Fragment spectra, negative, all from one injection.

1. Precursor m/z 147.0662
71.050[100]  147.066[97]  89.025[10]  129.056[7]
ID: The ion is C6H11O4-. Eluted at 5.5 min. CE 40.
Assigned peaks: 71.050 = C4H7O- (loss of C2H4O3); 89.025 = C3H5O3- (loss of C3H6O); 129.056 = C6H9O3- (loss of H2O); 147.066 = C6H11O4- (precursor)

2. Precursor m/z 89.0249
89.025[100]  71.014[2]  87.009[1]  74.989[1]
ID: Likely formula C3H6O3 ([M-H]-, ion C3H5O3-). Eluted at 4.9 min. CE 40.
Chance of each structure for C3H6O3 [M-H]-: Lactic acid, CC(O)C(=O)O: 31%; Dihydroxyacetone, O=C(CO)CO: 11%; none of these: 58%
Assigned peaks: 71.014 = C3H3O2- (loss of H2O); 89.025 = C3H5O3- (precursor)

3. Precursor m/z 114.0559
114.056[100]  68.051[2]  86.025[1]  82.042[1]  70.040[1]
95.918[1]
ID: The ion is C5H8NO2-. Eluted at 5.1 min. CE 40.
Assigned peaks: 68.051 = C4H6N- (loss of CH2O2); 86.025 = C3H4NO2- (loss of C2H4); 114.056 = C5H8NO2- (precursor)

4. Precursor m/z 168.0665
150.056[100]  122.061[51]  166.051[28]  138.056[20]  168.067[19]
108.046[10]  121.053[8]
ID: Neutral formula C8H11NO3 ([M-H]-); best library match pyridoxine, SMILES Cc1ncc(CO)c(CO)c1O. Eluted at 5.1 min. CE 40.
Assigned peaks: 108.046 = C6H6NO- (loss of C2H4O2); 122.061 = C7H8NO- (loss of CH2O2); 138.056 = C7H8NO2- (loss of CH2O); 150.056 = C8H8NO2- (loss of H2O); 168.067 = C8H10NO3- (precursor)

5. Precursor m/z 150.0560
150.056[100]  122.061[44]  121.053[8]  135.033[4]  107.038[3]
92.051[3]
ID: The ion is C8H8NO2-. Eluted at 5.5 min. CE 40.
Assigned peaks: 92.051 = C6H6N- (loss of C2H2O2); 121.053 = C7H7NO-•; 122.061 = C7H8NO- (loss of CO); 150.056 = C8H8NO2- (precursor)

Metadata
Organism: Mus musculus
Acquired on: Thermo Q Exactive Orbitrap
Genotype: wild type
Strain: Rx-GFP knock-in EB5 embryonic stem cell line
Extract: 80% methanol
Treatment: none (no isotopic labeling)
Material: embryonic stem cell derived eye organoids
Sample: chromatography: HILIC; XBridge BEH Amide (100 x 3.0mm, 3.5um)
Title: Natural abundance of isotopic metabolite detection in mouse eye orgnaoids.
